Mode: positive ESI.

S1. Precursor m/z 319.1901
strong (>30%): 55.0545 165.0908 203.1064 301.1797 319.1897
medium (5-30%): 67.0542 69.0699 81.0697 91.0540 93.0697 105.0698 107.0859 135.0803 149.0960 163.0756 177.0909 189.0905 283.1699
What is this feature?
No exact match. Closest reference: FA 18:4;O ([M+H-H2O]+ 275.2006), shifted by +43.9898 (+CO2). Ion formula C19H27O4+. The scaffold is a hypothesis. RT 5.8 min.
Peaks:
  m/z 319.1897 C19H27O4+ (precursor)
  m/z 301.1797 C19H25O3+
  m/z 203.1064 C13H15O2+
  m/z 189.0905 C12H13O2+
  m/z 177.0909 C11H13O2+
  m/z 165.0908 C10H13O2+
  m/z 163.0756 C10H11O2+
  m/z 149.0960 C10H13O+
  m/z 135.0803 C9H11O+
  m/z 107.0859 C8H11+
  m/z 105.0698 C8H9+
  m/z 93.0697 C7H9+
  m/z 91.0540 C7H7+
  m/z 81.0697 C6H9+
  m/z 69.0699 C5H9+
  m/z 67.0542 C5H7+
  m/z 55.0545 C4H7+

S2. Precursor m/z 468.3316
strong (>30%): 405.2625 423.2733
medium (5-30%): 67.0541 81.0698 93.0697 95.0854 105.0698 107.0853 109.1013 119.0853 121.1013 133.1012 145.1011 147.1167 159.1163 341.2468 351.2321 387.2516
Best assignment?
The ion is best explained as C26H46NO6+. RT 5.9 min.
Peaks:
  m/z 423.2733 C24H39O6+
  m/z 405.2625 C24H37O5+
  m/z 387.2516 C24H35O4+
  m/z 351.2321 C24H31O2+
  m/z 341.2468 C23H33O2+
  m/z 159.1163 C12H15+
  m/z 147.1167 C11H15+
  m/z 145.1011 C11H13+
  m/z 133.1012 C10H13+
  m/z 121.1013 C9H13+
  m/z 119.0853 C9H11+
  m/z 109.1013 C8H13+
  m/z 107.0853 C8H11+
  m/z 105.0698 C8H9+
  m/z 95.0854 C7H11+
  m/z 93.0697 C7H9+
  m/z 81.0698 C6H9+
  m/z 67.0541 C5H7+

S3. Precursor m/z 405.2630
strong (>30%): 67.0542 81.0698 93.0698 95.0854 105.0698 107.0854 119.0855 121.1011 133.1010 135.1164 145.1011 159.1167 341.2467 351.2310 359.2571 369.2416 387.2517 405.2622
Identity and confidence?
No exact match. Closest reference: cholic acid, CC(CCC(=O)O)C1CCC2C3C(O)CC4CC(O)CCC4(C)C3CC(O)C12C ([M+H-H2O]+ 391.2843), shifted by +13.9793 (+O -H2). Ion formula C24H37O5+. Reads as CH2 oxidized to a carbonyl. The scaffold is a hypothesis. Possibly an in-source product of S2. RT 5.9 min.
Peaks:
  m/z 405.2622 C24H37O5+ (precursor)
  m/z 387.2517 C24H35O4+
  m/z 369.2416 C24H33O3+
  m/z 351.2310 C24H31O2+
  m/z 159.1167 C12H15+
  m/z 145.1011 C11H13+
  m/z 135.1164 C10H15+
  m/z 133.1010 C10H13+
  m/z 121.1011 C9H13+
  m/z 119.0855 C9H11+
  m/z 107.0854 C8H11+
  m/z 105.0698 C8H9+
  m/z 95.0854 C7H11+
  m/z 93.0698 C7H9+
  m/z 81.0698 C6H9+
  m/z 67.0542 C5H7+

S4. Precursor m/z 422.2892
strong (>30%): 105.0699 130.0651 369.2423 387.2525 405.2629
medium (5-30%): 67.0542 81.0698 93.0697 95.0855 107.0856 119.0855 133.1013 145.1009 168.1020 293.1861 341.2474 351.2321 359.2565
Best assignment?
Composition C24H40NO5+; not identified further. RT 5.9 min.
Peaks:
  m/z 405.2629 C24H37O5+
  m/z 387.2525 C24H35O4+
  m/z 369.2423 C24H33O3+
  m/z 359.2565 C23H35O3+
  m/z 351.2321 C24H31O2+
  m/z 341.2474 C23H33O2+
  m/z 168.1020 C9H14NO2+
  m/z 145.1009 C11H13+
  m/z 133.1013 C10H13+
  m/z 119.0855 C9H11+
  m/z 107.0856 C8H11+
  m/z 105.0699 C8H9+
  m/z 95.0855 C7H11+
  m/z 93.0697 C7H9+
  m/z 81.0698 C6H9+
  m/z 67.0542 C5H7+

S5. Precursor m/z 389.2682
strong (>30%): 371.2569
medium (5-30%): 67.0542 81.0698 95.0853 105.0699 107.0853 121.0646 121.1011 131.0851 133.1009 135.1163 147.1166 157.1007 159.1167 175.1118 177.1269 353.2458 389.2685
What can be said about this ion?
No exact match. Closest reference: Deoxycholic acid, CC(CCC(=O)O)C1CCC2C3CCC4CC(O)CCC4(C)C3CC(O)C12C ([M+H-H2O]+ 375.2894), shifted by +13.9793 (+O -H2). Ion formula C24H37O4+. Most simply CH2 oxidized to a carbonyl, position undetermined. Treat the relationship as a lead only. RT 5.9 min.
Peaks:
  m/z 389.2685 C24H37O4+ (precursor)
  m/z 371.2569 C24H35O3+
  m/z 353.2458 C24H33O2+
  m/z 177.1269 C12H17O+
  m/z 175.1118 C12H15O+
  m/z 159.1167 C12H15+
  m/z 157.1007 C12H13+
  m/z 147.1166 C11H15+
  m/z 135.1163 C10H15+
  m/z 133.1009 C10H13+
  m/z 131.0851 C10H11+
  m/z 121.1011 C9H13+
  m/z 121.0646 C8H9O+
  m/z 107.0853 C8H11+
  m/z 105.0699 C8H9+
  m/z 95.0853 C7H11+
  m/z 81.0698 C6H9+
  m/z 67.0542 C5H7+

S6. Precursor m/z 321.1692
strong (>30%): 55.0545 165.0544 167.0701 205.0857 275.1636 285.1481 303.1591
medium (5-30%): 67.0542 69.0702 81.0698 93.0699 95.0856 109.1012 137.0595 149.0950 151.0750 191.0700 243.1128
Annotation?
Composition C18H25O5+; not identified further. RT 5.9 min.
Peaks:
  m/z 303.1591 C18H23O4+
  m/z 285.1481 C18H21O3+
  m/z 275.1636 C17H23O3+
  m/z 205.0857 C12H13O3+
  m/z 191.0700 C11H11O3+
  m/z 167.0701 C9H11O3+
  m/z 165.0544 C9H9O3+
  m/z 151.0750 C9H11O2+
  m/z 149.0950 C10H13O+
  m/z 137.0595 C8H9O2+
  m/z 109.1012 C8H13+
  m/z 95.0856 C7H11+
  m/z 93.0699 C7H9+
  m/z 81.0698 C6H9+
  m/z 69.0702 C5H9+
  m/z 67.0542 C5H7+
  m/z 55.0545 C4H7+

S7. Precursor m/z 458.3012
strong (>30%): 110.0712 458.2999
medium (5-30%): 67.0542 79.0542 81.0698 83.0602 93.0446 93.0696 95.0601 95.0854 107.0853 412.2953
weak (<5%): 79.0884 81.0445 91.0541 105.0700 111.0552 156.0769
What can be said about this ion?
Composition C26H40N3O4+; not identified further. RT 5.9 min.
Peaks:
  m/z 458.2999 C26H40N3O4+ (precursor)
  m/z 412.2953 C25H38N3O2+
  m/z 156.0769 C6H10N3O2+
  m/z 111.0552 C5H7N2O+
  m/z 110.0712 C5H8N3+
  m/z 107.0853 C8H11+
  m/z 105.0700 C8H9+
  m/z 95.0854 C7H11+
  m/z 95.0601 C5H7N2+
  m/z 93.0696 C7H9+
  m/z 93.0446 C5H5N2+
  m/z 91.0541 C7H7+
  m/z 83.0602 C4H7N2+
  m/z 81.0698 C6H9+
  m/z 81.0445 C4H5N2+
  m/z 79.0542 C6H7+
  m/z 67.0542 C5H7+

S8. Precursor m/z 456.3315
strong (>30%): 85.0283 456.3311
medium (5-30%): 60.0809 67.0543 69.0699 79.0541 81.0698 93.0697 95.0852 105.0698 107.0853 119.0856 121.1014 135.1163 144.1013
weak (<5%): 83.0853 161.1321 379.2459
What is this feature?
Lipid: CAR 18:2;O2 (C25H45NO6, [M+H]+). The places of the oxygens and of any double bond are not determined. RT 6.0 min.
Peaks:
  m/z 456.3311 C25H46NO6+ (precursor)
  m/z 161.1321 C12H17+
  m/z 144.1013 C7H14NO2+
  m/z 135.1163 C10H15+
  m/z 121.1014 C9H13+
  m/z 119.0856 C9H11+
  m/z 107.0853 C8H11+
  m/z 105.0698 C8H9+
  m/z 95.0852 C7H11+
  m/z 93.0697 C7H9+
  m/z 85.0283 C4H5O2+
  m/z 83.0853 C6H11+
  m/z 81.0698 C6H9+
  m/z 79.0541 C6H7+
  m/z 69.0699 C5H9+
  m/z 67.0543 C5H7+
  m/z 60.0809 C3H10N+

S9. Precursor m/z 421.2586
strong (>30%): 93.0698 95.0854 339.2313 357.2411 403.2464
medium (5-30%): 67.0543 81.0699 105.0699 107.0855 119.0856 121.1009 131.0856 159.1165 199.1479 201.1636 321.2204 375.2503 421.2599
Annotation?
Composition C24H37O6+; not identified further. Class: Steroids and steroid derivatives. RT 6.0 min.
Peaks:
  m/z 421.2599 C24H37O6+ (precursor)
  m/z 403.2464 C24H35O5+
  m/z 357.2411 C23H33O3+
  m/z 339.2313 C23H31O2+
  m/z 321.2204 C23H29O+
  m/z 201.1636 C15H21+
  m/z 199.1479 C15H19+
  m/z 159.1165 C12H15+
  m/z 131.0856 C10H11+
  m/z 121.1009 C9H13+
  m/z 119.0856 C9H11+
  m/z 107.0855 C8H11+
  m/z 105.0699 C8H9+
  m/z 95.0854 C7H11+
  m/z 93.0698 C7H9+
  m/z 81.0699 C6H9+
  m/z 67.0543 C5H7+

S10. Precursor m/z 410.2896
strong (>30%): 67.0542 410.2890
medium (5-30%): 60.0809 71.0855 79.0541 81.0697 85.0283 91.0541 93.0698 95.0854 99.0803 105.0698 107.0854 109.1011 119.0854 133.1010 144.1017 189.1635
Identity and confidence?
Composition C23H40NO5+; not identified further. RT 6.1 min.
Peaks:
  m/z 410.2890 C23H40NO5+ (precursor)
  m/z 189.1635 C14H21+
  m/z 144.1017 C7H14NO2+
  m/z 133.1010 C10H13+
  m/z 119.0854 C9H11+
  m/z 109.1011 C8H13+
  m/z 107.0854 C8H11+
  m/z 105.0698 C8H9+
  m/z 99.0803 C6H11O+
  m/z 95.0854 C7H11+
  m/z 93.0698 C7H9+
  m/z 91.0541 C7H7+
  m/z 85.0283 C4H5O2+
  m/z 81.0697 C6H9+
  m/z 79.0541 C6H7+
  m/z 71.0855 C5H11+
  m/z 67.0542 C5H7+
  m/z 60.0809 C3H10N+

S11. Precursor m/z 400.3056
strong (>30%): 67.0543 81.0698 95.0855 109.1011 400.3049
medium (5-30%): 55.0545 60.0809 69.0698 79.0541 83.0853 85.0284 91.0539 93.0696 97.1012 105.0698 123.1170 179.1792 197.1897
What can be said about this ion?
Composition C22H42NO5+; not identified further. RT 6.2 min.
Peaks:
  m/z 400.3049 C22H42NO5+ (precursor)
  m/z 197.1897 C13H25O+
  m/z 179.1792 C13H23+
  m/z 123.1170 C9H15+
  m/z 109.1011 C8H13+
  m/z 105.0698 C8H9+
  m/z 97.1012 C7H13+
  m/z 95.0855 C7H11+
  m/z 93.0696 C7H9+
  m/z 91.0539 C7H7+
  m/z 85.0284 C4H5O2+
  m/z 83.0853 C6H11+
  m/z 81.0698 C6H9+
  m/z 79.0541 C6H7+
  m/z 69.0698 C5H9+
  m/z 67.0543 C5H7+
  m/z 60.0809 C3H10N+
  m/z 55.0545 C4H7+

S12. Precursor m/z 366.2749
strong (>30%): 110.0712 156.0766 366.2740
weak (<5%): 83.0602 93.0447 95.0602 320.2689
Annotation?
C20H36N3O3+; most likely C20H35N3O3 as [M+H]+. No structure assigned. RT 6.3 min.
Peaks:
  m/z 366.2740 C20H36N3O3+ (precursor)
  m/z 156.0766 C6H10N3O2+
  m/z 110.0712 C5H8N3+
  m/z 95.0602 C5H7N2+
  m/z 93.0447 C5H5N2+
  m/z 83.0602 C4H7N2+
Structure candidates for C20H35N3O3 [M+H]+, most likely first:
  0.14 C14:0 N-Acyl Histidine, CCCCCCCCCCCCCC(=O)NC(Cc1cnc[nH]1)C(=O)O
  0.86 none of these

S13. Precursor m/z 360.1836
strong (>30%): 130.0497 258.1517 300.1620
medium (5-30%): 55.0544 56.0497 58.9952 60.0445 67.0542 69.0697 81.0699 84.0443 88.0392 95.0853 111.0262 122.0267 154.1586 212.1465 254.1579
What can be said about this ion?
C17H30NO5S+; most likely C17H29NO5S as [M+H]+. No structure assigned. RT 6.3 min.
Peaks:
  m/z 300.1620 C15H26NO3S+
  m/z 258.1517 C13H24NO2S+
  m/z 254.1579 C14H24NOS+
  m/z 212.1465 C12H22NS+
  m/z 154.1586 C10H20N+
  m/z 130.0497 C5H8NO3+
  m/z 122.0267 C3H8NO2S+
  m/z 111.0262 C6H7S+
  m/z 95.0853 C7H11+
  m/z 88.0392 C3H6NO2+
  m/z 84.0443 C4H6NO+
  m/z 81.0699 C6H9+
  m/z 69.0697 C5H9+
  m/z 67.0542 C5H7+
  m/z 60.0445 C2H6NO+
  m/z 58.9952 C2H3S+
  m/z 56.0497 C3H6N+
  m/z 55.0544 C4H7+
Structure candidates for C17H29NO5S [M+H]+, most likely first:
  0.17 CCCCCCCCC1OC(=O)CC1SCC(NC(C)=O)C(=O)O (in silico)
  0.83 none of these

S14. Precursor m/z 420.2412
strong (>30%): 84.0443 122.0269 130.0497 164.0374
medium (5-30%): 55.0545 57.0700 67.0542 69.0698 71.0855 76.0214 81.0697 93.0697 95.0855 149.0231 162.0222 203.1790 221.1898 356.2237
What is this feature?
C20H38NO6S+; most likely C20H37NO6S as [M+H]+. No structure assigned. RT 6.3 min.
Peaks:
  m/z 356.2237 C19H34NO3S+
  m/z 221.1898 C15H25O+
  m/z 203.1790 C15H23+
  m/z 164.0374 C5H10NO3S+
  m/z 162.0222 C5H8NO3S+
  m/z 149.0231 C8H5O3+
  m/z 130.0497 C5H8NO3+
  m/z 122.0269 C3H8NO2S+
  m/z 95.0855 C7H11+
  m/z 93.0697 C7H9+
  m/z 84.0443 C4H6NO+
  m/z 81.0697 C6H9+
  m/z 76.0214 C2H6NS+
  m/z 71.0855 C5H11+
  m/z 69.0698 C5H9+
  m/z 67.0542 C5H7+
  m/z 57.0700 C4H9+
  m/z 55.0545 C4H7+

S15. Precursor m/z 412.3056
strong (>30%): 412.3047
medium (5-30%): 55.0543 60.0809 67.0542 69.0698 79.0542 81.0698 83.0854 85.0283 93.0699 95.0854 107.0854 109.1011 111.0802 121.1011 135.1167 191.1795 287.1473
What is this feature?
Lipid: CAR 16:2;O (C23H41NO5, [M+H]+). The places of the oxygens and of any double bond are not determined. RT 6.3 min.
Peaks:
  m/z 412.3047 C23H42NO5+ (precursor)
  m/z 191.1795 C14H23+
  m/z 135.1167 C10H15+
  m/z 121.1011 C9H13+
  m/z 111.0802 C7H11O+
  m/z 109.1011 C8H13+
  m/z 107.0854 C8H11+
  m/z 95.0854 C7H11+
  m/z 93.0699 C7H9+
  m/z 85.0283 C4H5O2+
  m/z 83.0854 C6H11+
  m/z 81.0698 C6H9+
  m/z 79.0542 C6H7+
  m/z 69.0698 C5H9+
  m/z 67.0542 C5H7+
  m/z 60.0809 C3H10N+
  m/z 55.0543 C4H7+

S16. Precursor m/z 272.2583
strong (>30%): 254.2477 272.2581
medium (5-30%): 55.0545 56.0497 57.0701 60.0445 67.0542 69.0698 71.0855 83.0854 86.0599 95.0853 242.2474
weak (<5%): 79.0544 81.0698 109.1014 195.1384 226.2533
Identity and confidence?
Composition C16H34NO2+; not identified further. RT 6.4 min.
Peaks:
  m/z 272.2581 C16H34NO2+ (precursor)
  m/z 254.2477 C16H32NO+
  m/z 242.2474 C15H32NO+
  m/z 226.2533 C15H32N+
  m/z 109.1014 C8H13+
  m/z 95.0853 C7H11+
  m/z 86.0599 C4H8NO+
  m/z 83.0854 C6H11+
  m/z 81.0698 C6H9+
  m/z 79.0544 C6H7+
  m/z 71.0855 C5H11+
  m/z 69.0698 C5H9+
  m/z 67.0542 C5H7+
  m/z 60.0445 C2H6NO+
  m/z 57.0701 C4H9+
  m/z 56.0497 C3H6N+
  m/z 55.0545 C4H7+

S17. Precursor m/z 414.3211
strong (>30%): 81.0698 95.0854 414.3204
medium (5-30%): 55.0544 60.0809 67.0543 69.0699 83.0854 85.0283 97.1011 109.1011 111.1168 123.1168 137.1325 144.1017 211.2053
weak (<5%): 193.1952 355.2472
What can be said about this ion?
Composition C23H44NO5+; not identified further. RT 6.5 min.
Peaks:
  m/z 414.3204 C23H44NO5+ (precursor)
  m/z 355.2472 C20H35O5+
  m/z 211.2053 C14H27O+
  m/z 193.1952 C14H25+
  m/z 144.1017 C7H14NO2+
  m/z 137.1325 C10H17+
  m/z 123.1168 C9H15+
  m/z 111.1168 C8H15+
  m/z 109.1011 C8H13+
  m/z 97.1011 C7H13+
  m/z 95.0854 C7H11+
  m/z 85.0283 C4H5O2+
  m/z 83.0854 C6H11+
  m/z 81.0698 C6H9+
  m/z 69.0699 C5H9+
  m/z 67.0543 C5H7+
  m/z 60.0809 C3H10N+
  m/z 55.0544 C4H7+

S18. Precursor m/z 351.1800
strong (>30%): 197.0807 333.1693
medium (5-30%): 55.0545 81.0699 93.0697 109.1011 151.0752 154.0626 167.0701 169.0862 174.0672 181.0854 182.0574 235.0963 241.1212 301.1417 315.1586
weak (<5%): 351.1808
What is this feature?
C19H27O6+; most likely C19H26O6 as [M+H]+. No structure assigned. RT 6.5 min.
Peaks:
  m/z 351.1808 C19H27O6+ (precursor)
  m/z 333.1693 C19H25O5+
  m/z 315.1586 C19H23O4+
  m/z 241.1212 C16H17O2+
  m/z 235.0963 C13H15O4+
  m/z 197.0807 C10H13O4+
  m/z 181.0854 C10H13O3+
  m/z 169.0862 C9H13O3+
  m/z 167.0701 C9H11O3+
  m/z 154.0626 C8H10O3+•
  m/z 151.0752 C9H11O2+
  m/z 109.1011 C8H13+
  m/z 93.0697 C7H9+
  m/z 81.0699 C6H9+
  m/z 55.0545 C4H7+

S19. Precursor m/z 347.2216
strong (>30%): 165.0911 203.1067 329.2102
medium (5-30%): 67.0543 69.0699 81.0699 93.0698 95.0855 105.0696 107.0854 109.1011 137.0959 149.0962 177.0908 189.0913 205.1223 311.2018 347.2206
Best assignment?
C21H31O4+; most likely C21H30O4 as [M+H]+. No structure assigned. RT 6.6 min.
Peaks:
  m/z 347.2206 C21H31O4+ (precursor)
  m/z 329.2102 C21H29O3+
  m/z 205.1223 C13H17O2+
  m/z 203.1067 C13H15O2+
  m/z 189.0913 C12H13O2+
  m/z 177.0908 C11H13O2+
  m/z 165.0911 C10H13O2+
  m/z 149.0962 C10H13O+
  m/z 137.0959 C9H13O+
  m/z 109.1011 C8H13+
  m/z 107.0854 C8H11+
  m/z 105.0696 C8H9+
  m/z 95.0855 C7H11+
  m/z 93.0698 C7H9+
  m/z 81.0699 C6H9+
  m/z 69.0699 C5H9+
  m/z 67.0543 C5H7+
Structure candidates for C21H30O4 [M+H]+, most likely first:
  0.13 Cc1c(C)c2c(c(C)c1O)C=CC(C)(CCCC(C)CCC(=O)O)O2 (in silico)
  0.87 none of these

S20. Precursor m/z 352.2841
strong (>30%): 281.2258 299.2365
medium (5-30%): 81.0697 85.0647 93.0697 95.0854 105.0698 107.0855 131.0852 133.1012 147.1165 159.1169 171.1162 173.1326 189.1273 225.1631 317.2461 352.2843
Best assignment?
C21H38NO3+; most likely C21H34O3 as [M+NH4]+. No structure assigned. Class: Steroids and steroid derivatives. RT 6.6 min.
Peaks:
  m/z 352.2843 C21H38NO3+ (precursor)
  m/z 317.2461 C21H33O2+
  m/z 299.2365 C21H31O+
  m/z 281.2258 C21H29+
  m/z 189.1273 C13H17O+
  m/z 173.1326 C13H17+
  m/z 171.1162 C13H15+
  m/z 159.1169 C12H15+
  m/z 147.1165 C11H15+
  m/z 133.1012 C10H13+
  m/z 131.0852 C10H11+
  m/z 107.0855 C8H11+
  m/z 105.0698 C8H9+
  m/z 95.0854 C7H11+
  m/z 93.0697 C7H9+
  m/z 85.0647 C5H9O+
  m/z 81.0697 C6H9+
Structure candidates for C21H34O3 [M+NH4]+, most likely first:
  0.14 5alpha-pregnan-3alpha,11beta-diol-20-one, CC(=O)C1CCC2C3CCC4CC(O)CCC4(C)C3C(O)CC12C
  0.10 CC(=O)C1CCC2C3CC(O)C4CC(O)CCC4(C)C3CCC12C
  0.04 3alpha,12alpha-Dihydroxy-5beta-pregnan-20-one, CC(=O)C1CCC2C3CCC4CC(O)CCC4(C)C3CC(O)C12C
  0.04 CC(=O)C1(O)CCC2C3CCC4CC(O)CCC4(C)C3CCC21C
  0.68 none of these

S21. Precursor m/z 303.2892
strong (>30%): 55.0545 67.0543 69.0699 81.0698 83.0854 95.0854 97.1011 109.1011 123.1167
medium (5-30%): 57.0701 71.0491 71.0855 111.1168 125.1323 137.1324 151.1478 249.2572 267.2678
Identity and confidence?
Level 3: related to the [M+H-H2O]+ ion of 9,10-Dihydroxystearic acid, CCCCCCCCC(O)C(O)CCCCCCCC(=O)O, with +H4 (+4.0313 Da). Ion formula C18H39O3+. Probably four more hydrogens; the site is not known. Treat the relationship as a lead only. RT 6.6 min.
Peaks:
  m/z 267.2678 C18H35O+
  m/z 249.2572 C18H33+
  m/z 151.1478 C11H19+
  m/z 137.1324 C10H17+
  m/z 123.1167 C9H15+
  m/z 111.1168 C8H15+
  m/z 109.1011 C8H13+
  m/z 97.1011 C7H13+
  m/z 95.0854 C7H11+
  m/z 83.0854 C6H11+
  m/z 81.0698 C6H9+
  m/z 71.0855 C5H11+
  m/z 69.0699 C5H9+
  m/z 67.0543 C5H7+
  m/z 57.0701 C4H9+
  m/z 55.0545 C4H7+

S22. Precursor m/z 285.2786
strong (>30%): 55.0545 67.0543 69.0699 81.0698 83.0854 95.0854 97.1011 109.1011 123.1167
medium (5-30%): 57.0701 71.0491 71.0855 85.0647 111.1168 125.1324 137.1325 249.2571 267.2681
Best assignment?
Composition C18H37O2+; not identified further. Class: Fatty Acyls. RT 6.7 min.
Peaks:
  m/z 267.2681 C18H35O+
  m/z 249.2571 C18H33+
  m/z 137.1325 C10H17+
  m/z 125.1324 C9H17+
  m/z 123.1167 C9H15+
  m/z 111.1168 C8H15+
  m/z 109.1011 C8H13+
  m/z 97.1011 C7H13+
  m/z 95.0854 C7H11+
  m/z 85.0647 C5H9O+
  m/z 83.0854 C6H11+
  m/z 81.0698 C6H9+
  m/z 71.0855 C5H11+
  m/z 71.0491 C4H7O+
  m/z 69.0699 C5H9+
  m/z 67.0543 C5H7+
  m/z 57.0701 C4H9+
  m/z 55.0545 C4H7+

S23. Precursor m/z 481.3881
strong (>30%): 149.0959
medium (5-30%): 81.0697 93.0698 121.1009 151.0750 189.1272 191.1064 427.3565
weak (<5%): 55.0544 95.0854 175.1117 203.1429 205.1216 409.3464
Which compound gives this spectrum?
Best ion formula, uncertain: C29H53O5+. RT 6.7 min.
Peaks:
  m/z 427.3565 C29H47O2+
  m/z 203.1429 C14H19O+
  m/z 191.1064 C12H15O2+
  m/z 189.1272 C13H17O+
  m/z 175.1117 C12H15O+
  m/z 151.0750 C9H11O2+
  m/z 149.0959 C10H13O+
  m/z 121.1009 C9H13+
  m/z 95.0854 C7H11+
  m/z 93.0698 C7H9+
  m/z 81.0697 C6H9+

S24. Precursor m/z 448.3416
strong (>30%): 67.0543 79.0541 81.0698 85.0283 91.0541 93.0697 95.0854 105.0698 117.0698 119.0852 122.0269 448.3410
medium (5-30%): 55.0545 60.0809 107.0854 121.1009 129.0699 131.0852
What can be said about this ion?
Composition C27H46NO4+; not identified further. RT 6.9 min.
Peaks:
  m/z 448.3410 C27H46NO4+ (precursor)
  m/z 131.0852 C10H11+
  m/z 129.0699 C10H9+
  m/z 121.1009 C9H13+
  m/z 119.0852 C9H11+
  m/z 117.0698 C9H9+
  m/z 107.0854 C8H11+
  m/z 105.0698 C8H9+
  m/z 95.0854 C7H11+
  m/z 93.0697 C7H9+
  m/z 91.0541 C7H7+
  m/z 85.0283 C4H5O2+
  m/z 81.0698 C6H9+
  m/z 79.0541 C6H7+
  m/z 67.0543 C5H7+
  m/z 60.0809 C3H10N+
  m/z 55.0545 C4H7+

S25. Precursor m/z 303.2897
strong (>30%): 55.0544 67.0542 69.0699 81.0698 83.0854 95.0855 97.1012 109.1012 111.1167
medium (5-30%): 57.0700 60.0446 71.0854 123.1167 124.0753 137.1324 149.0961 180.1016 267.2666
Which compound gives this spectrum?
C18H39O3+; most likely C18H38O3 as [M+H]+. No structure assigned. RT 7.0 min.
Peaks:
  m/z 137.1324 C10H17+
  m/z 123.1167 C9H15+
  m/z 111.1167 C8H15+
  m/z 109.1012 C8H13+
  m/z 97.1012 C7H13+
  m/z 95.0855 C7H11+
  m/z 83.0854 C6H11+
  m/z 81.0698 C6H9+
  m/z 71.0854 C5H11+
  m/z 69.0699 C5H9+
  m/z 67.0542 C5H7+
  m/z 57.0700 C4H9+
  m/z 55.0544 C4H7+
Structure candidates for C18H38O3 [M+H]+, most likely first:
  0.08 octadecane-1,4,18-triol, OCCCCCCCCCCCCCCC(O)CCCO
  0.03 octadecane-1,9,18-triol, OCCCCCCCCCC(O)CCCCCCCCO
  0.89 none of these

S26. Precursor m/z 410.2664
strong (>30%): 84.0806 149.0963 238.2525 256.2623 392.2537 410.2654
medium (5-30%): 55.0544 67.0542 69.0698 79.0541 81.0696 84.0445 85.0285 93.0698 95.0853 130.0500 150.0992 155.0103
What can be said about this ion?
Best ion formula, uncertain: C19H41NO6P+. RT 7.1 min.
Peaks:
  m/z 410.2654 C19H41NO6P+ (precursor)
  m/z 256.2623 C16H34NO+
  m/z 238.2525 C16H32N+
  m/z 155.0103 C3H8O5P+
  m/z 149.0963 C10H13O+
  m/z 130.0500 C5H8NO3+
  m/z 95.0853 C7H11+
  m/z 93.0698 C7H9+
  m/z 85.0285 C4H5O2+
  m/z 84.0806 C5H10N+
  m/z 84.0445 C4H6NO+
  m/z 81.0696 C6H9+
  m/z 79.0541 C6H7+
  m/z 69.0698 C5H9+
  m/z 67.0542 C5H7+
  m/z 55.0544 C4H7+

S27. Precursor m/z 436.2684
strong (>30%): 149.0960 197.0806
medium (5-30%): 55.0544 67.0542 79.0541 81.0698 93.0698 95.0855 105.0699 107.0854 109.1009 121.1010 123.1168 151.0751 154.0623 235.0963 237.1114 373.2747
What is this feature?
C24H38NO6+; most likely C24H34O6 as [M+NH4]+. No structure assigned. RT 7.5 min.
Peaks:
  m/z 237.1114 C13H17O4+
  m/z 235.0963 C13H15O4+
  m/z 197.0806 C10H13O4+
  m/z 151.0751 C9H11O2+
  m/z 149.0960 C10H13O+
  m/z 123.1168 C9H15+
  m/z 121.1010 C9H13+
  m/z 109.1009 C8H13+
  m/z 107.0854 C8H11+
  m/z 105.0699 C8H9+
  m/z 95.0855 C7H11+
  m/z 93.0698 C7H9+
  m/z 81.0698 C6H9+
  m/z 79.0541 C6H7+
  m/z 67.0542 C5H7+
  m/z 55.0544 C4H7+

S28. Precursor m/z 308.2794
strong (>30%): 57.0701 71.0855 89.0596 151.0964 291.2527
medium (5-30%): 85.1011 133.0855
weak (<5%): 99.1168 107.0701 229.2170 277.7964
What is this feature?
C16H38NO4+; most likely C16H34O4 as [M+NH4]+. No structure assigned. RT 7.5 min.
Peaks:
  m/z 291.2527 C16H35O4+
  m/z 151.0964 C6H15O4+
  m/z 85.1011 C6H13+
  m/z 71.0855 C5H11+
  m/z 57.0701 C4H9+
Structure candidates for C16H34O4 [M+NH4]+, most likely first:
  0.49 2-[2-(2-decoxyethoxy)ethoxy]ethanol, CCCCCCCCCCOCCOCCOCCO
  0.14 2-[2-[2-(8-methylnonoxy)ethoxy]ethoxy]ethanol, CC(C)CCCCCCCOCCOCCOCCO
  0.06 2-[2-[2-(3-methylnonoxy)ethoxy]ethoxy]ethanol, CCCCCCC(C)CCOCCOCCOCCO
  0.04 2-[2-[2-(7-methylnonoxy)ethoxy]ethoxy]ethanol, CCC(C)CCCCCCOCCOCCOCCO
  0.27 none of these

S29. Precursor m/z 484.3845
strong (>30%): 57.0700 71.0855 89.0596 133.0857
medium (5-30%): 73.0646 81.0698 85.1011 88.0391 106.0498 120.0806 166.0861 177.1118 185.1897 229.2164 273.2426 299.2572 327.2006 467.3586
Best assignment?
Composition C24H54NO8+; not identified further. Class: Organooxygen compounds. RT 7.6 min.
Peaks:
  m/z 467.3586 C24H51O8+
  m/z 327.2006 C14H31O8+
  m/z 229.2164 C14H29O2+
  m/z 185.1897 C12H25O+
  m/z 177.1118 C8H17O4+
  m/z 166.0861 C9H12NO2+
  m/z 133.0857 C6H13O3+
  m/z 89.0596 C4H9O2+
  m/z 85.1011 C6H13+
  m/z 81.0698 C6H9+
  m/z 73.0646 C4H9O+
  m/z 71.0855 C5H11+
  m/z 57.0700 C4H9+

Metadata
Species: Mus musculus
Instrument: Q Exactive
Study: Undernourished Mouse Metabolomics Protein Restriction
